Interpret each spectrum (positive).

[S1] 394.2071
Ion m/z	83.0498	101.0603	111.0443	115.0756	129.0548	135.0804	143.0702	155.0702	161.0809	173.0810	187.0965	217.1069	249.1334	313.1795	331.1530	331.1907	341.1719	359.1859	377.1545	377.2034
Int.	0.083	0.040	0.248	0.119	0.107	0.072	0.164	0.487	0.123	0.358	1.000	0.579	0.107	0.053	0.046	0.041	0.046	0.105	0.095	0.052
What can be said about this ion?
Likely formula C17H28O9 ([M+NH4]+, ion C17H32NO9+). RT = 6.9 min.
Assigned peaks: m/z 249.1334 C11H21O6+ (C6H11NO3 lost); m/z 217.1069 C10H17O5+ (C7H15NO4 lost); m/z 187.0965 C9H15O4+; m/z 173.0810 C8H13O4+; m/z 161.0809 C7H13O4+; m/z 155.0702 C8H11O3+; m/z 143.0702 C7H11O3+; m/z 135.0804 C9H11O+; m/z 129.0548 C6H9O3+; m/z 115.0756 C6H11O2+; m/z 111.0443 C6H7O2+; m/z 101.0603 C5H9O2+; m/z 83.0498 C5H7O+
Candidates for C17H28O9 [M+NH4]+, with the chance of each: COC(=O)CCCCC(=O)OCCOCCOC(=O)CCCCC(=O)O (in silico): 14%; none of these: 86%

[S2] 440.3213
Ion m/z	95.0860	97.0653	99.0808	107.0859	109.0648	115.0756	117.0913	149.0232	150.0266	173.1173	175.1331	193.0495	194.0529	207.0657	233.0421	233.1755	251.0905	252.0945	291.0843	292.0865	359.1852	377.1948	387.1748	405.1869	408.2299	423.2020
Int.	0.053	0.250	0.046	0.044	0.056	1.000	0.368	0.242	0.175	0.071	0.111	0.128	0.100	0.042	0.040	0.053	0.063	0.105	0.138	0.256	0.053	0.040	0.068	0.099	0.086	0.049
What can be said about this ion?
Likely formula C21H42O8 ([M+NH4]+, ion C21H46NO8+). RT = 7.3 min.
Assigned peaks: m/z 233.1755 C12H25O4+; m/z 175.1331 C9H19O3+; m/z 173.1173 C9H17O3+; m/z 149.0232 C8H5O3+; m/z 117.0913 C6H13O2+; m/z 115.0756 C6H11O2+; m/z 109.0648 C7H9O+; m/z 107.0859 C8H11+; m/z 99.0808 C6H11O+; m/z 97.0653 C6H9O+; m/z 95.0860 C7H11+

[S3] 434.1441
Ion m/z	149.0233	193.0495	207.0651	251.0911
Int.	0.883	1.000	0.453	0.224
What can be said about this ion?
Likely formula C21H20O9 ([M+NH4]+, ion C21H24NO9+). RT = 7.4 min.
Assigned peaks: m/z 251.0911 C13H15O5+ (C8H9NO4 lost); m/z 207.0651 C11H11O4+; m/z 193.0495 C10H9O4+; m/z 149.0233 C8H5O3+

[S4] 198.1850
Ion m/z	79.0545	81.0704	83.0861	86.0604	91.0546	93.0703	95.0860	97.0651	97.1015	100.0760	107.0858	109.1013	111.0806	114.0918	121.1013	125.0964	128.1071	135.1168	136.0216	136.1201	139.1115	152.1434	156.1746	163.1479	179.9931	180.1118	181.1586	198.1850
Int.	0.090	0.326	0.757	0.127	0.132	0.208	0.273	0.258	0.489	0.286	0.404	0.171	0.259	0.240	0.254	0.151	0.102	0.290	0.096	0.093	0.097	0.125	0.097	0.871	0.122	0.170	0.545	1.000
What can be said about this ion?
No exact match. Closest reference: 3-hydroxylauric acid, CCCCCCCCCC(O)CC(=O)O ([M+H-H2O]+ 199.1693), shifted by -0.9840 (+HN -O). 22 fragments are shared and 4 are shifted. That gives C12H24NO+. Likely change: O replaced by NH (such as acid to amide). The formula is firmer than the structure. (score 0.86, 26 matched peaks). RT = 7.3 min.
Assigned peaks: m/z 198.1850 C12H24NO+ (precursor); m/z 181.1586 C12H21O+ (NH3 lost); m/z 163.1479 C12H19+ (H2O + NH3 lost); m/z 139.1115 C9H15O+ (C3H9N lost); m/z 135.1168 C10H15+ (C2H9NO lost); m/z 128.1071 C7H14NO+ (C5H10 lost); m/z 125.0964 C8H13O+ (C4H11N lost); m/z 121.1013 C9H13+ (C3H11NO lost); m/z 114.0918 C6H12NO+ (C6H12 lost); m/z 111.0806 C7H11O+ (C5H13N lost); m/z 109.1013 C8H13+ (C4H11NO lost); m/z 107.0858 C8H11+ (C4H13NO lost); m/z 100.0760 C5H10NO+ (C7H14 lost); m/z 97.1015 C7H13+ (C5H11NO lost); m/z 97.0651 C6H9O+ (C6H15N lost); m/z 95.0860 C7H11+ (C5H13NO lost); m/z 93.0703 C7H9+ (C5H15NO lost); m/z 86.0604 C4H8NO+ (C8H16 lost); m/z 83.0861 C6H11+ (C6H13NO lost); m/z 81.0704 C6H9+ (C6H15NO lost); m/z 79.0545 C6H7+ (C6H17NO lost)

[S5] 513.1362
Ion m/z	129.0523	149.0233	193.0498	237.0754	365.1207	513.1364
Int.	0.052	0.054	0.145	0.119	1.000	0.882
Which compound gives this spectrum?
Likely formula C24H26O11 ([M+Na]+, ion C24H26NaO11+). RT = 7.0 min.
Assigned peaks: m/z 513.1364 C24H26NaO11+ (precursor); m/z 365.1207 C16H22NaO8+ (C8H4O3 lost); m/z 237.0754 C12H13O5+; m/z 193.0498 C10H9O4+; m/z 149.0233 C8H5O3+; m/z 129.0523 C4H10NaO3+
Candidates for C24H26O11 [M+Na]+, with the chance of each: O=C(O)c1ccccc1C(=O)OCCOCCOC(=O)c1ccccc1C(=O)OCCOCCO (in silico): 24%; none of these: 76%

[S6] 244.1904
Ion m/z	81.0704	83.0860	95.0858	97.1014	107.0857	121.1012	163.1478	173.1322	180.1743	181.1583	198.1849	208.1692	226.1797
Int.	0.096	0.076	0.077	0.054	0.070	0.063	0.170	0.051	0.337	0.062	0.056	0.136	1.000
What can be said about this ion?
Likely formula C13H25NO3 ([M+H]+, ion C13H26NO3+). RT = 7.3 min.
Assigned peaks: m/z 226.1797 C13H24NO2+ (H2O lost); m/z 208.1692 C13H22NO+ (2 H2O lost); m/z 198.1849 C12H24NO+ (CH2O2 lost); m/z 181.1583 C12H21O+ (CH5NO2 lost); m/z 180.1743 C12H22N+ (CH2O2 + H2O lost); m/z 173.1322 C13H17+ (H9NO3 lost); m/z 163.1478 C12H19+ (CH7NO3 lost); m/z 121.1012 C9H13+ (C4H13NO3 lost); m/z 107.0857 C8H11+ (C5H15NO3 lost); m/z 97.1014 C7H13+ (C6H13NO3 lost); m/z 95.0858 C7H11+ (C6H15NO3 lost); m/z 83.0860 C6H11+ (C7H15NO3 lost); m/z 81.0704 C6H9+ (C7H17NO3 lost)
Candidates for C13H25NO3 [M+H]+, with the chance of each: 13-amino-13-oxotridecanoic acid, NC(=O)CCCCCCCCCCCC(=O)O (in silico): 21%; none of these: 79%

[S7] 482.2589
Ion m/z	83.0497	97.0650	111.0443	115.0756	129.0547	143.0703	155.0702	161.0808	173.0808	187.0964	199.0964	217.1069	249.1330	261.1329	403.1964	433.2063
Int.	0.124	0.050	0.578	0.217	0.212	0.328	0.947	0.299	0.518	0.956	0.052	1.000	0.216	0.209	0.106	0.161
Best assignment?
Likely formula C21H36O11 ([M+NH4]+, ion C21H40NO11+). RT = 7.1 min.
Assigned peaks: m/z 403.1964 C19H31O9+ (C2H9NO2 lost); m/z 261.1329 C12H21O6+; m/z 249.1330 C11H21O6+; m/z 217.1069 C10H17O5+; m/z 199.0964 C10H15O4+; m/z 187.0964 C9H15O4+; m/z 173.0808 C8H13O4+; m/z 161.0808 C7H13O4+; m/z 155.0702 C8H11O3+; m/z 143.0703 C7H11O3+; m/z 129.0547 C6H9O3+; m/z 115.0756 C6H11O2+; m/z 111.0443 C6H7O2+; m/z 97.0650 C6H9O+; m/z 83.0497 C5H7O+

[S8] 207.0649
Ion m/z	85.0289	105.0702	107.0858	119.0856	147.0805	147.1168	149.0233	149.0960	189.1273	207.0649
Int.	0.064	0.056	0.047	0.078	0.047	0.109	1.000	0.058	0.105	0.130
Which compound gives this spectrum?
Composition C11H11O4+; not identified further. RT = 7.2 min.
Assigned peaks: m/z 207.0649 C11H11O4+ (precursor); m/z 149.0233 C8H5O3+ (C3H6O lost); m/z 119.0856 C9H11+ (C2O4 lost); m/z 107.0858 C8H11+ (C3O4 lost); m/z 105.0702 C8H9+ (C3H2O4 lost); m/z 85.0289 C4H5O2+ (C7H6O2 lost)
Candidates for C11H10O4 [M+H]+, with the chance of each: 2-prop-2-enoxycarbonylbenzoic acid, C=CCOC(=O)c1ccccc1C(=O)O: 15%; none of these: 85%

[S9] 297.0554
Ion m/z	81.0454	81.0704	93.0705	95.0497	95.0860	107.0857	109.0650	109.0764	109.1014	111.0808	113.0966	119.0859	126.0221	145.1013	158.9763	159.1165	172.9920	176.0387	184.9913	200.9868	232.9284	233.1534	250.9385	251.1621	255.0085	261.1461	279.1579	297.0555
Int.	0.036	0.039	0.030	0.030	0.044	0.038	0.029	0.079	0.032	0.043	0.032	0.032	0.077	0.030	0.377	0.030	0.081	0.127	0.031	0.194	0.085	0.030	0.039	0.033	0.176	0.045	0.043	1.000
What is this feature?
imazalil, C=CCOC(Cn1ccnc1)c1ccc(Cl)cc1Cl or a close isomer (C14H14Cl2N2O, [M+H]+). RT = 7.1 min.
Assigned peaks: m/z 297.0555 C14H15Cl2N2O+ (precursor); m/z 255.0085 C11H9Cl2N2O+ (C3H6 lost); m/z 200.9868 C9H7Cl2O+ (C5H8N2 lost); m/z 176.0387 C11H9Cl+•; m/z 172.9920 C8H7Cl2+ (C6H8N2O lost); m/z 159.1165 C12H15+ (C2Cl2N2O lost); m/z 158.9763 C7H5Cl2+ (C7H10N2O lost); m/z 145.1013 C11H13+ (C3H2Cl2N2O lost); m/z 119.0859 C9H11+ (C5H4Cl2N2O lost); m/z 113.0966 C7H13O+ (C7H2Cl2N2 lost); m/z 111.0808 C7H11O+ (C7H4Cl2N2 lost); m/z 109.1014 C8H13+ (C6H2Cl2N2O lost); m/z 109.0764 C6H9N2+ (C8H6Cl2O lost); m/z 109.0650 C7H9O+ (C7H6Cl2N2 lost); m/z 107.0857 C8H11+ (C6H4Cl2N2O lost); m/z 95.0860 C7H11+; m/z 95.0497 C6H7O+; m/z 93.0705 C7H9+; m/z 81.0704 C6H9+; m/z 81.0454 C4H5N2+
Candidates for C14H14Cl2N2O [M+H]+, with the chance of each: imazalil, C=CCOC(Cn1ccnc1)c1ccc(Cl)cc1Cl: 24%; none of these: 76%

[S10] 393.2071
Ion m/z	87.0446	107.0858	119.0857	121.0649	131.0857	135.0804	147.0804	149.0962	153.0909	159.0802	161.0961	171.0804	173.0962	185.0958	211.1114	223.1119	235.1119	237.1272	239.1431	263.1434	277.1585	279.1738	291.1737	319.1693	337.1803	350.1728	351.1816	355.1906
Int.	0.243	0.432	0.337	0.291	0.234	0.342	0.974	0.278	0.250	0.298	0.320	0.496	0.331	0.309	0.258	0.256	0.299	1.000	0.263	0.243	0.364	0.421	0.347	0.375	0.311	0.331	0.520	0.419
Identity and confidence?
Dexamethasone, C22H29FO5, [M+H]+, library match (level 2). SMILES CC1CC2C3CCC4=CC(=O)C=CC4(C)C3(F)C(O)CC2(C)C1(O)C(=O)CO The spectrum does not separate it from CC1CC2C3CC=C4CC(=O)C=CC4(C)C3(F)C(O)CC2(C)C1(O)C(=O)CO. RT = 7.1 min.
Assigned peaks: m/z 355.1906 C22H27O4+ (H3FO lost); m/z 337.1803 C22H25O3+ (H5FO2 lost); m/z 319.1693 C22H23O2+ (H7FO3 lost); m/z 277.1585 C20H21O+ (C2H9FO4 lost); m/z 263.1434 C19H19O+ (C3H11FO4 lost); m/z 239.1431 C17H19O+ (C5H11FO4 lost); m/z 211.1114 C15H15O+ (C7H15FO4 lost); m/z 185.0958 C13H13O+; m/z 173.0962 C12H13O+; m/z 171.0804 C12H11O+; m/z 161.0961 C11H13O+; m/z 159.0802 C11H11O+; m/z 153.0909 C9H13O2+; m/z 149.0962 C10H13O+; m/z 147.0804 C10H11O+; m/z 135.0804 C9H11O+; m/z 131.0857 C10H11+; m/z 121.0649 C8H9O+; m/z 119.0857 C9H11+; m/z 107.0858 C8H11+

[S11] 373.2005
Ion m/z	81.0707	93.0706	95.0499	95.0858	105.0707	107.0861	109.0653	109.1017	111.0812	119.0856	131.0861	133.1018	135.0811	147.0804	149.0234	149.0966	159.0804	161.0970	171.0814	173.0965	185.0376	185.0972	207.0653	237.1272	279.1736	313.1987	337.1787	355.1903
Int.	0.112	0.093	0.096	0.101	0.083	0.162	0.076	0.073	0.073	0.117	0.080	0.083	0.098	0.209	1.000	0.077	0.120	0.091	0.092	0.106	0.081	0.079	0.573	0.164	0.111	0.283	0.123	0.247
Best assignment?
Composition C22H29O5+; not identified further. RT = 7.1 min.
Assigned peaks: m/z 355.1903 C22H27O4+ (H2O lost); m/z 237.1272 C17H17O+ (C5H12O4 lost); m/z 207.0653 C11H11O4+ (C11H18O lost); m/z 185.0972 C13H13O+ (C9H16O4 lost); m/z 173.0965 C12H13O+; m/z 171.0814 C12H11O+; m/z 161.0970 C11H13O+; m/z 159.0804 C11H11O+; m/z 149.0966 C10H13O+; m/z 149.0234 C8H5O3+; m/z 147.0804 C10H11O+; m/z 135.0811 C9H11O+; m/z 133.1018 C10H13+; m/z 131.0861 C10H11+; m/z 119.0856 C9H11+; m/z 111.0812 C7H11O+; m/z 109.1017 C8H13+; m/z 109.0653 C7H9O+; m/z 107.0861 C8H11+; m/z 105.0707 C8H9+; m/z 95.0858 C7H11+; m/z 95.0499 C6H7O+; m/z 93.0706 C7H9+; m/z 81.0707 C6H9+

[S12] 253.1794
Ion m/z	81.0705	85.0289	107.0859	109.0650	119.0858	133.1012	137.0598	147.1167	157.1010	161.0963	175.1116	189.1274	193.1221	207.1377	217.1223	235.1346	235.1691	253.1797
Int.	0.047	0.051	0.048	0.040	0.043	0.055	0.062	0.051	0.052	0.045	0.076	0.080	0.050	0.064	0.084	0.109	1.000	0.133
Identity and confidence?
Likely formula C15H24O3 ([M+H]+, ion C15H25O3+). RT = 7.3 min.
Assigned peaks: m/z 253.1797 C15H25O3+ (precursor); m/z 235.1691 C15H23O2+ (H2O lost); m/z 207.1377 C13H19O2+ (C2H6O lost); m/z 193.1221 C12H17O2+ (C3H8O lost); m/z 189.1274 C13H17O+ (C2H8O2 lost); m/z 175.1116 C12H15O+ (C3H10O2 lost); m/z 157.1010 C12H13+ (C3H12O3 lost); m/z 147.1167 C11H15+ (C4H10O3 lost); m/z 137.0598 C8H9O2+ (C7H16O lost); m/z 133.1012 C10H13+ (C5H12O3 lost); m/z 119.0858 C9H11+ (C6H14O3 lost); m/z 109.0650 C7H9O+ (C8H16O2 lost); m/z 107.0859 C8H11+ (C7H14O3 lost); m/z 85.0289 C4H5O2+ (C11H20O lost); m/z 81.0705 C6H9+ (C9H16O3 lost)
Candidates for C15H24O3 [M+H]+, with the chance of each: 9-(3,5-dimethylfuran-2-yl)-nonanoic acid, Cc1cc(C)c(CCCCCCCCC(=O)O)o1: 8%; 3-Methyl-5-propyl-2-furanheptanoic acid, CCCc1cc(C)c(CCCCCCC(=O)O)o1: 4%; none of these: 88%

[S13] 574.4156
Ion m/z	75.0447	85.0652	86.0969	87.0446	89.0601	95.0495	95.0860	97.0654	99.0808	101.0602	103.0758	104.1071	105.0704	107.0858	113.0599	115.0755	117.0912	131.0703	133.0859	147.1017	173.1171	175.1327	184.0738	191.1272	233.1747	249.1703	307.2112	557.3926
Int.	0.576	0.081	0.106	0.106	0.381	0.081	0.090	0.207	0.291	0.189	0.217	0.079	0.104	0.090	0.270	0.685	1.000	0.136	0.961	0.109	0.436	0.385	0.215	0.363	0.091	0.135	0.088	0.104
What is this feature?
Likely formula C27H56O11 ([M+NH4]+, ion C27H60NO11+). RT = 7.2 min.
Assigned peaks: m/z 307.2112 C15H31O6+; m/z 249.1703 C12H25O5+; m/z 233.1747 C12H25O4+; m/z 184.0738 C9H12O4+•; m/z 175.1327 C9H19O3+; m/z 173.1171 C9H17O3+; m/z 147.1017 C7H15O3+; m/z 133.0859 C6H13O3+; m/z 131.0703 C6H11O3+; m/z 117.0912 C6H13O2+; m/z 115.0755 C6H11O2+; m/z 113.0599 C6H9O2+; m/z 107.0858 C8H11+; m/z 105.0704 C8H9+; m/z 103.0758 C5H11O2+; m/z 101.0602 C5H9O2+; m/z 99.0808 C6H11O+; m/z 97.0654 C6H9O+; m/z 95.0860 C7H11+; m/z 95.0495 C6H7O+; m/z 89.0601 C4H9O2+; m/z 87.0446 C4H7O2+; m/z 85.0652 C5H9O+; m/z 75.0447 C3H7O2+

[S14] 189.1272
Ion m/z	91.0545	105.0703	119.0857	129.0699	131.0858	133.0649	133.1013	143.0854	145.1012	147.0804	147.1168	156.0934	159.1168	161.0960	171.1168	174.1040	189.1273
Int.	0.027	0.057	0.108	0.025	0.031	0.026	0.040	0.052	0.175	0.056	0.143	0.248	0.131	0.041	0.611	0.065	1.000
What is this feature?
Composition C13H17O+; not identified further. RT = 7.2 min.
Assigned peaks: m/z 189.1273 C13H17O+ (precursor); m/z 174.1040 C12H14O+•; m/z 171.1168 C13H15+ (H2O lost); m/z 161.0960 C11H13O+ (C2H4 lost); m/z 159.1168 C12H15+ (CH2O lost); m/z 156.0934 C12H12+•; m/z 147.1168 C11H15+ (C2H2O lost); m/z 147.0804 C10H11O+ (C3H6 lost); m/z 145.1012 C11H13+ (C2H4O lost); m/z 143.0854 C11H11+ (C2H6O lost); m/z 133.1013 C10H13+ (C3H4O lost); m/z 133.0649 C9H9O+ (C4H8 lost); m/z 131.0858 C10H11+ (C3H6O lost); m/z 129.0699 C10H9+ (C3H8O lost); m/z 119.0857 C9H11+ (C4H6O lost); m/z 105.0703 C8H9+ (C5H8O lost); m/z 91.0545 C7H7+ (C6H10O lost)

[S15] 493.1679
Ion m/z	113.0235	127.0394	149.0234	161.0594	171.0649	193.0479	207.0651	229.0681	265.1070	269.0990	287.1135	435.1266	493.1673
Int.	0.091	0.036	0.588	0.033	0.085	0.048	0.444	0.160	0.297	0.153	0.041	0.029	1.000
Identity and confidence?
Likely formula C22H30O11 ([M+Na]+, ion C22H30NaO11+). RT = 7.2 min.
Assigned peaks: m/z 493.1673 C22H30NaO11+ (precursor); m/z 435.1266 C19H24NaO10+ (C3H6O lost); m/z 287.1135 C13H19O7+; m/z 265.1070 C14H17O5+; m/z 229.0681 C8H14NaO6+; m/z 207.0651 C11H11O4+; m/z 193.0479 C8H10NaO4+; m/z 171.0649 C8H11O4+; m/z 161.0594 C10H9O2+; m/z 149.0234 C8H5O3+; m/z 127.0394 C6H7O3+; m/z 113.0235 C5H5O3+

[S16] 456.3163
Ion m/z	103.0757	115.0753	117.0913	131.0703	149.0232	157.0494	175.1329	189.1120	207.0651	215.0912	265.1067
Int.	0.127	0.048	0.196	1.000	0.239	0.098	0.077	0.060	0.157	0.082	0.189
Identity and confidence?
Likely formula C21H42O9 ([M+NH4]+, ion C21H46NO9+). RT = 7.1 min.
Assigned peaks: m/z 215.0912 C10H15O5+; m/z 207.0651 C11H11O4+; m/z 189.1120 C9H17O4+; m/z 175.1329 C9H19O3+; m/z 157.0494 C7H9O4+; m/z 149.0232 C8H5O3+; m/z 131.0703 C6H11O3+; m/z 117.0913 C6H13O2+; m/z 115.0753 C6H11O2+; m/z 103.0757 C5H11O2+
Candidates for C21H42O9 [M+NH4]+, with the chance of each: CC(O)COC(C)COC(C)COC(C)COC(C)COC(C)COC(C)C(=O)O (in silico): 19%; CC(O)COC(C)COC(C)COC(C)COC(C)COC(C)COCCC(=O)O: 8%; none of these: 73%

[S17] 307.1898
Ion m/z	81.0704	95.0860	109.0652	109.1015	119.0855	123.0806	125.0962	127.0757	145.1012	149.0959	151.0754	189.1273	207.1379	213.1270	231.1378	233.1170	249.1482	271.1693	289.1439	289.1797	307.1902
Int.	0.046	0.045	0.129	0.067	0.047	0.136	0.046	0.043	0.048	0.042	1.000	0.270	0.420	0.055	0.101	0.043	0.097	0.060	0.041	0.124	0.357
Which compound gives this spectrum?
Composition C18H27O4+; not identified further. RT = 7.0 min.
Assigned peaks: m/z 307.1902 C18H27O4+ (precursor); m/z 289.1797 C18H25O3+ (H2O lost); m/z 271.1693 C18H23O2+ (2 H2O lost); m/z 249.1482 C15H21O3+ (C3H6O lost); m/z 233.1170 C14H17O3+ (C4H10O lost); m/z 231.1378 C15H19O2+ (C3H8O2 lost); m/z 213.1270 C15H17O+ (C3H10O3 lost); m/z 207.1379 C13H19O2+ (C5H8O2 lost); m/z 189.1273 C13H17O+ (C5H10O3 lost); m/z 151.0754 C9H11O2+ (C9H16O2 lost); m/z 149.0959 C10H13O+ (C8H14O3 lost); m/z 145.1012 C11H13+ (C7H14O4 lost); m/z 127.0757 C7H11O2+ (C11H16O2 lost); m/z 125.0962 C8H13O+ (C10H14O3 lost); m/z 123.0806 C8H11O+ (C10H16O3 lost); m/z 119.0855 C9H11+ (C9H16O4 lost); m/z 109.1015 C8H13+ (C10H14O4 lost); m/z 109.0652 C7H9O+ (C11H18O3 lost); m/z 95.0860 C7H11+; m/z 81.0704 C6H9+

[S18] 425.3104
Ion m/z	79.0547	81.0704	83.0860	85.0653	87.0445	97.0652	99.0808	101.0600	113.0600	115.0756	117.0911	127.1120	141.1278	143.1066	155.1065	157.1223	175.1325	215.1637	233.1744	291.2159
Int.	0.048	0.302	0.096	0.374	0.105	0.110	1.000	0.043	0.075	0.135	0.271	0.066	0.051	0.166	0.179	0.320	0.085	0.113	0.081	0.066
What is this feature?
Likely formula C21H44O8 ([M+H]+, ion C21H45O8+). RT = 7.3 min.
Assigned peaks: m/z 233.1744 C12H25O4+ (C9H20O4 lost); m/z 215.1637 C12H23O3+; m/z 175.1325 C9H19O3+; m/z 157.1223 C9H17O2+; m/z 155.1065 C9H15O2+; m/z 143.1066 C8H15O2+; m/z 141.1278 C9H17O+; m/z 127.1120 C8H15O+; m/z 117.0911 C6H13O2+; m/z 115.0756 C6H11O2+; m/z 113.0600 C6H9O2+; m/z 101.0600 C5H9O2+; m/z 99.0808 C6H11O+; m/z 97.0652 C6H9O+; m/z 87.0445 C4H7O2+; m/z 85.0653 C5H9O+; m/z 83.0860 C6H11+; m/z 81.0704 C6H9+; m/z 79.0547 C6H7+

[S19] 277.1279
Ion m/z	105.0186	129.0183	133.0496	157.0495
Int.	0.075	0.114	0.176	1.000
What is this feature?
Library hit: Triethyl citrate; C12H20O7; [M+H]+; CCOC(=O)CC(O)(CC(=O)OCC)C(=O)OCC. RT = 7.1 min.
Assigned peaks: m/z 157.0495 C7H9O4+ (C5H12O3 lost); m/z 133.0496 C5H9O4+ (C7H12O3 lost); m/z 129.0183 C5H5O4+ (C7H16O3 lost); m/z 105.0186 C3H5O4+ (C9H16O3 lost)

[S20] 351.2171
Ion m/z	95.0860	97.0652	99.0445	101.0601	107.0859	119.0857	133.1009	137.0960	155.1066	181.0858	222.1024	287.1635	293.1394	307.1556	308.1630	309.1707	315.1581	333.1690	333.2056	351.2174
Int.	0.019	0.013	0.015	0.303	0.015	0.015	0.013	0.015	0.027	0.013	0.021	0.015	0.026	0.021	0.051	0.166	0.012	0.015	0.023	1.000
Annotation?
Composition C20H31O5+; not identified further. RT = 7.0 min.
Assigned peaks: m/z 351.2174 C20H31O5+ (precursor); m/z 309.1707 C17H25O5+ (C3H6 lost); m/z 308.1630 C17H24O5+•; m/z 307.1556 C17H23O5+ (C3H8 lost); m/z 293.1394 C16H21O5+ (C4H10 lost); m/z 181.0858 C10H13O3+ (C10H18O2 lost); m/z 155.1066 C9H15O2+ (C11H16O3 lost); m/z 137.0960 C9H13O+; m/z 133.1009 C10H13+; m/z 119.0857 C9H11+; m/z 107.0859 C8H11+; m/z 101.0601 C5H9O2+; m/z 99.0445 C5H7O2+; m/z 97.0652 C6H9O+; m/z 95.0860 C7H11+

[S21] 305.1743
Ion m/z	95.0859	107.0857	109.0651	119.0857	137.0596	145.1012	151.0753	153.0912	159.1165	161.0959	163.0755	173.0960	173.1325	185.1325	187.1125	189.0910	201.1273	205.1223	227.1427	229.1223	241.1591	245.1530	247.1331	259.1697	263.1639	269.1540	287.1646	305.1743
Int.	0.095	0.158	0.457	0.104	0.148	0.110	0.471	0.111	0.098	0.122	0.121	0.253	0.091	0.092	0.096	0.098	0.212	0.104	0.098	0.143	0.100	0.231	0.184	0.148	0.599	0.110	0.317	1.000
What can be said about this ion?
Composition C18H25O4+; not identified further. RT = 7.3 min.
Assigned peaks: m/z 305.1743 C18H25O4+ (precursor); m/z 287.1646 C18H23O3+ (H2O lost); m/z 269.1540 C18H21O2+ (2 H2O lost); m/z 263.1639 C16H23O3+ (C2H2O lost); m/z 259.1697 C17H23O2+ (CH2O2 lost); m/z 247.1331 C15H19O3+ (C3H6O lost); m/z 241.1591 C17H21O+ (CH2O2 + H2O lost); m/z 229.1223 C15H17O2+ (C3H8O2 lost); m/z 227.1427 C16H19O+ (C2H6O3 lost); m/z 205.1223 C13H17O2+ (C5H8O2 lost); m/z 201.1273 C14H17O+ (C4H8O3 lost); m/z 189.0910 C12H13O2+ (C6H12O2 lost); m/z 187.1125 C13H15O+ (C5H10O3 lost); m/z 185.1325 C14H17+ (C4H8O4 lost); m/z 173.1325 C13H17+ (C5H8O4 lost); m/z 173.0960 C12H13O+ (C6H12O3 lost); m/z 163.0755 C10H11O2+ (C8H14O2 lost); m/z 161.0959 C11H13O+ (C7H12O3 lost); m/z 159.1165 C12H15+ (C6H10O4 lost); m/z 153.0912 C9H13O2+ (C9H12O2 lost); m/z 151.0753 C9H11O2+ (C9H14O2 lost); m/z 145.1012 C11H13+ (C7H12O4 lost); m/z 137.0596 C8H9O2+ (C10H16O2 lost); m/z 119.0857 C9H11+ (C9H14O4 lost); m/z 109.0651 C7H9O+ (C11H16O3 lost); m/z 107.0857 C8H11+ (C10H14O4 lost); m/z 95.0859 C7H11+

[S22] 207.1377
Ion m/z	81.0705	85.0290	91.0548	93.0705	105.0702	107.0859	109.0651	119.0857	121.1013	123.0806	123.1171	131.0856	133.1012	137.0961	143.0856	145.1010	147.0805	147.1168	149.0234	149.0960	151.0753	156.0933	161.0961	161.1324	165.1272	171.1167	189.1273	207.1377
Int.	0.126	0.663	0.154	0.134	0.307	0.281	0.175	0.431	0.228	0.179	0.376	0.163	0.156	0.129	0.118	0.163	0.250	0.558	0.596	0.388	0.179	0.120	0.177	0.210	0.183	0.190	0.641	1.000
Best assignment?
Composition C13H19O2+; not identified further. RT = 7.1 min.
Assigned peaks: m/z 207.1377 C13H19O2+ (precursor); m/z 189.1273 C13H17O+ (H2O lost); m/z 171.1167 C13H15+ (2 H2O lost); m/z 165.1272 C11H17O+ (C2H2O lost); m/z 161.1324 C12H17+ (CH2O2 lost); m/z 161.0961 C11H13O+ (C2H6O lost); m/z 156.0933 C12H12+•; m/z 151.0753 C9H11O2+ (C4H8 lost); m/z 149.0960 C10H13O+ (C3H6O lost); m/z 147.1168 C11H15+ (C2H4O2 lost); m/z 147.0805 C10H11O+ (C3H8O lost); m/z 145.1010 C11H13+ (C2H6O2 lost); m/z 143.0856 C11H11+ (C2H8O2 lost); m/z 137.0961 C9H13O+ (C4H6O lost); m/z 133.1012 C10H13+ (C3H6O2 lost); m/z 131.0856 C10H11+ (C3H8O2 lost); m/z 123.1171 C9H15+ (C4H4O2 lost); m/z 123.0806 C8H11O+ (C5H8O lost); m/z 121.1013 C9H13+ (C4H6O2 lost); m/z 119.0857 C9H11+ (C4H8O2 lost); m/z 109.0651 C7H9O+ (C6H10O lost); m/z 107.0859 C8H11+ (C5H8O2 lost); m/z 105.0702 C8H9+ (C5H10O2 lost); m/z 93.0705 C7H9+ (C6H10O2 lost); m/z 91.0548 C7H7+ (C6H12O2 lost); m/z 85.0290 C4H5O2+ (C9H14 lost); m/z 81.0705 C6H9+ (C7H10O2 lost)

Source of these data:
Source given for the study: environmental samples
Mass spectrometer: Q Exactive
Preparation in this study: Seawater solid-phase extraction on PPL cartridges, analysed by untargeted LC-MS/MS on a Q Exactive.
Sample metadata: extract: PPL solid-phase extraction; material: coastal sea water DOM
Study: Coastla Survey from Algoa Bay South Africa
